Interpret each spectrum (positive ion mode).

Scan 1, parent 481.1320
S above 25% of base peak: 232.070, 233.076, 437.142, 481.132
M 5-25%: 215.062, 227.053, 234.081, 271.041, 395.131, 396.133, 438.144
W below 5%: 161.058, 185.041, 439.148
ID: C20H26NaO12+; most likely C20H26O12 as [M+Na]+. No structure assigned. It comes off at 3.3 min.
Possible structures for C20H26O12 [M+Na]+ (probability): COc1cc(C=CCO)cc(OC)c1OC1OC(COC(=O)CC(=O)O)C(O)C(O)C1O (in silico) (20%) | not listed (80%)
Peak assignments: 161.058: C10H9O2+ | 437.142: C19H26NaO10+ loss of CO2 | 481.132: C20H26NaO12+ precursor

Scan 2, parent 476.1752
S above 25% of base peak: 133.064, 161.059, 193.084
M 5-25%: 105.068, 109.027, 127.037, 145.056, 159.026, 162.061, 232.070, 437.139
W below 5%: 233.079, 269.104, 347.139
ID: C20H30NO12+; most likely C20H26O12 as [M+NH4]+. No structure assigned. Likely class: Organooxygen compounds. It comes off at 3.3 min.
Possible structures for C20H26O12 [M+NH4]+ (probability): COc1cc(C=CCO)cc(OC)c1OC1OC(COC(=O)CC(=O)O)C(O)C(O)C1O (in silico) (20%) | not listed (80%)
Peak assignments: 105.068: C8H9+ | 109.027: C6H5O2+ | 127.037: C6H7O3+ | 133.064: C9H9O+ | 159.026: C6H7O5+ | 161.059: C10H9O2+ | 193.084: C11H13O3+ | 233.079: C13H13O4+

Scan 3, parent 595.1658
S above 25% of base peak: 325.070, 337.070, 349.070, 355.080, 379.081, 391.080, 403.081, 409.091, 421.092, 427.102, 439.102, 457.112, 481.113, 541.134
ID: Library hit: Vicenin 2; C27H30O15; [M+H]+; O=c1cc(-c2ccc(O)cc2)oc2c(C3OC(CO)C(O)C(O)C3O)c(O)c(C3OC(CO)C(O)C(O)C3O)c(O)c12. Ambiguous: 5,7-dihydroxy-3-(4-hydroxyphenyl)-6,8-bis[3,4,5-trihydroxy-6-(hydroxymethyl)oxan-2-yl]chromen-4-one (O=c1c(-c2ccc(O)cc2)coc2c(C3OC(CO)C(O)C(O)C3O)c(O)c(C3OC(CO)C(O)C(O)C3O)c(O)c12) fits too. It comes off at 3.3 min.
Peak assignments: 325.070: C18H13O6+ | 337.070: C19H13O6+ | 349.070: C13H17O11+ | 379.081: C14H19O12+ | 391.080: C15H19O12+ | 403.081: C16H19O12+ loss of C11H12O3 | 409.091: C15H21O13+ loss of C12H10O2 | 421.092: C16H21O13+ loss of C11H10O2 | 439.102: C16H23O14+ loss of C11H8O | 541.134: C27H25O12+ loss of 3 H2O

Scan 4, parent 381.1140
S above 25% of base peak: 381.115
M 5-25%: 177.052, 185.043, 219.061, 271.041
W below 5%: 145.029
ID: C16H22NaO9+; most likely C16H22O9 as [M+Na]+. No structure assigned. Likely class: Organooxygen compounds. It comes off at 3.4 min.
Peak assignments: 145.029: C9H5O2+ | 185.043: C8H9O5+ loss of C8H13NaO4 | 219.061: C10H12NaO4+ loss of C6H10O5 | 381.115: C16H22NaO9+ precursor

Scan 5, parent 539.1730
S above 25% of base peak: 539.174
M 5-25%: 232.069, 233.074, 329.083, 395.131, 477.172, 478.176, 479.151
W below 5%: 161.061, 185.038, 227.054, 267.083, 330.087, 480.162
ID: Composition C23H32NaO13+; not identified further. It comes off at 3.4 min.
Peak assignments: 227.054: C10H11O6+ | 477.172: C22H30NaO10+ loss of CH2O3 | 539.174: C23H32NaO13+ precursor

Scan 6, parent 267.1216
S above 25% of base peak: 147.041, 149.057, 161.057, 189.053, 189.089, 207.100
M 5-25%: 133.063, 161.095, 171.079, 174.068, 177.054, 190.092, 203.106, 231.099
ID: C14H19O5+; most likely C14H18O5 as [M+H]+. No structure assigned. It comes off at 3.5 min.
Possible structures for C14H18O5 [M+H]+ (probability): CC(C)(O)C1Cc2c(ccc(CCC(=O)O)c2O)O1 (26%) | CC(C)(O)C1Cc2ccc(CCC(=O)O)c(O)c2O1 (20%) | CC(C)(O)C1Cc2cc(CCC(=O)O)c(O)cc2O1 (in silico) (4%) | CC1(C)Oc2cc(O)c(CCC(=O)O)cc2CC1O (4%) | not listed (46%)
Peak assignments: 133.063: C9H9O+ loss of C5H10O4 | 147.041: C9H7O2+ loss of C5H12O3 | 149.057: C9H9O2+ loss of C5H10O3 | 161.057: C10H9O2+ loss of C4H10O3 | 161.095: C11H13O+ loss of C3H6O4 | 171.079: C12H11O+ loss of C2H8O4 | 177.054: C10H9O3+ loss of C4H10O2 | 189.053: C11H9O3+ loss of C3H10O2 | 189.089: C12H13O2+ loss of C2H6O3 | 203.106: C13H15O2+ loss of CH2O2 + H2O | 207.100: C12H15O3+ loss of C2H4O2 | 231.099: C14H15O3+ loss of 2 H2O

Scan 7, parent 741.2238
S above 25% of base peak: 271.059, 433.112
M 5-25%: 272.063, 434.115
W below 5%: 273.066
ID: Composition C33H41O19+; not identified further. It comes off at 3.5 min.
Possible structures (probability): Pelargonidin 3-robinobioside-5-glucoside, CC1OC(OCC2OC(Oc3cc4c(OC5OC(CO)C(O)C(O)C5O)cc(O)cc4[o+]c3-c3ccc(O)cc3)C(O)C(O)C2O)C(O)C(O)C1O as [M]+ (15%) | CC1OC(OC2C(Oc3cc(O)c4c(=O)cc(-c5ccc(OC6OC(CO)C(O)C(O)C6O)cc5)oc4c3)OC(CO)C(O)C2O)C(O)C(O)C1O as [M+H]+ (6%) | CC1OC(OCC2OC(Oc3cc4c(O)cc(OC5OC(CO)C(O)C(O)C5O)cc4[o+]c3-c3ccc(O)cc3)C(O)C(O)C2O)C(O)C(O)C1O as [M]+ (3%) | not listed (76%)
Peak assignments: 271.059: C15H11O5+

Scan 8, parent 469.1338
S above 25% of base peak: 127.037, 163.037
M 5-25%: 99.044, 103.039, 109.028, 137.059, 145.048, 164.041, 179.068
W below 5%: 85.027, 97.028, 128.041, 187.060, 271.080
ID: Composition C21H25O12+; not identified further. It comes off at 3.6 min.
Peak assignments: 99.044: C5H7O2+ | 103.039: C4H7O3+ | 109.028: C6H5O2+ | 127.037: C6H7O3+ | 137.059: C8H9O2+ | 145.048: C6H9O4+ | 163.037: C9H7O3+ | 179.068: C10H11O3+

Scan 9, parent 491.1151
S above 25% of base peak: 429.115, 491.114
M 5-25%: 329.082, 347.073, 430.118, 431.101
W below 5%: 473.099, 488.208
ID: C21H24NaO12+; most likely C21H24O12 as [M+Na]+. No structure assigned. Another ion of the same compound would help confirm this. It comes off at 3.6 min.
Peak assignments: 429.115: C20H22NaO9+ loss of CH2O3 | 473.099: C21H22NaO11+ loss of H2O | 491.114: C21H24NaO12+ precursor

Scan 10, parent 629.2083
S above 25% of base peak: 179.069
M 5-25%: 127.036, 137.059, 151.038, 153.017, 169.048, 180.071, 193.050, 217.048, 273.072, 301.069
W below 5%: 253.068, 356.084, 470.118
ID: Composition C28H37O16+; not identified further. It comes off at 3.6 min.
Peak assignments: 127.036: C6H7O3+ | 137.059: C8H9O2+ | 151.038: C8H7O3+ | 153.017: C7H5O4+ | 169.048: C8H9O4+ | 179.069: C10H11O3+ | 193.050: C10H9O4+ | 217.048: C12H9O4+ | 253.068: C12H13O6+ | 273.072: C15H13O5+ | 301.069: C16H13O6+

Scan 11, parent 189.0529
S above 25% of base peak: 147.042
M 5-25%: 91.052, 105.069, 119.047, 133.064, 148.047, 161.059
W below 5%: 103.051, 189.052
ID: Composition C11H9O3+; not identified further. It comes off at 3.6 min.
Possible structures for C11H8O3 [M+H]+ (probability): 3,4-dihydrofuro[2,3-h]chromen-2-one, O=C1CCc2ccc3occc3c2O1 (25%) | not listed (75%)
Peak assignments: 91.052: C7H7+ loss of C4H2O3 | 105.069: C8H9+ loss of C3O3 | 119.047: C8H7O+ loss of C3H2O2 | 133.064: C9H9O+ loss of C2O2 | 147.042: C9H7O2+ loss of C2H2O | 161.059: C10H9O2+ loss of CO | 189.052: C11H9O3+ precursor

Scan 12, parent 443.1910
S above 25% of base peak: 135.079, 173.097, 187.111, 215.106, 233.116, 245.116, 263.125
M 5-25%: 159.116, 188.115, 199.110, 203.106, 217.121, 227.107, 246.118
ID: C21H31O10+; most likely C21H30O10 as [M+H]+. No structure assigned. It comes off at 3.7 min.
Possible structures for C21H30O10 [M+H]+ (probability): CC(C=CC1(O)C(C)=CC(=O)CC1(C)COC1OC(CO)C(O)C(O)C1O)=CC(=O)O (8%) | CC(C=CC1(O)C(COC2OC(CO)C(O)C(O)C2O)=CC(=O)CC1(C)C)=CC(=O)O (5%) | not listed (87%)
Peak assignments: 135.079: C9H11O+ | 159.116: C12H15+ | 187.111: C13H15O+ | 199.110: C14H15O+ | 203.106: C13H15O2+ | 215.106: C14H15O2+ | 217.121: C14H17O2+ | 227.107: C15H15O2+ | 233.116: C14H17O3+ | 245.116: C15H17O3+ loss of C6H14O7 | 263.125: C15H19O4+ loss of C6H12O6

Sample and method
Source given for the study: food metagenome
Acquired on: maXis
This injection: extract: ethanol-water (19:1); food source: plant; method: C18 reverse phase UHPLC, maXis Impact HD, ESI positive, LC-MS/MS; material: bergamot
Dataset: GFOP - Food - Italy - Italy plate1
Keywords: food, Italy
